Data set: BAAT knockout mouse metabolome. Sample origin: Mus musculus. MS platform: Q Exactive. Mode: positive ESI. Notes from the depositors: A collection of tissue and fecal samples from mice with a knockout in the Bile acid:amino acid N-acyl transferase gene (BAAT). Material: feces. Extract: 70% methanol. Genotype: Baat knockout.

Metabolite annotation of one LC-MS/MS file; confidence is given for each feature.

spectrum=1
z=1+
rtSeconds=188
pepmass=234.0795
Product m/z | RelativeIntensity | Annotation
56.050 | 21 | C3H6N+
85.010 | 48 | C4H5S+
98.060 | 38 | C5H8NO+
103.021 | 18 | C4H7OS+
113.006 | 40 | C5H5OS+
130.086 | 14 | C6H12NO2+
145.032 | 88 | C6H9O2S+ (loss of C3H7NO2)
156.048 | 100 | C7H10NOS+ (loss of C2H6O3)
217.053 | 35 | C9H13O4S+ (loss of NH3)
234.079 | 79 | C9H16NO4S+ precursor
Interpretation: Ion formula C9H16NO4S+; adduct and structure open. Estimated probability 0.99.

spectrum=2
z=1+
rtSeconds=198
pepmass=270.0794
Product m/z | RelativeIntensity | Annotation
58.995 | 5 | C2H3S+
121.010 | 11 | C7H5S+
131.013 | 5 | 
132.011 | 8 | C4H6NO2S+
149.005 | 100 | C8H5OS+
149.060 | 6 | C9H9O2+
165.079 | 16 | C9H11NO2+•
166.087 | 5 | C9H12NO2+
181.032 | 38 | C9H9O2S+ (loss of C3H7NO2)
270.078 | 33 | C12H16NO4S+ precursor
Interpretation: Likely formula C12H15NO4S ([M+H]+, ion C12H16NO4S+). Estimated probability 0.99.
Possible structures for C12H15NO4S [M+H]+ (probability): COc1cc(CC2NC(C(=O)O)CS2)ccc1O (in silico): 0.15 | none of these: 0.85

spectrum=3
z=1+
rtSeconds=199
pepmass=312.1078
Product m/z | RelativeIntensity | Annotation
84.044 | 39 | C4H6NO+
102.055 | 14 | C4H8NO2+
122.036 | 5 | 
130.050 | 38 | C5H8NO3+
137.060 | 100 | C8H9O2+
148.060 | 29 | C5H10NO4+
196.793 | 4 | 
Interpretation: Likely formula C14H17NO7 ([M+H]+, ion C14H18NO7+). Class: Carboxylic acids and derivatives. Estimated probability 0.90.
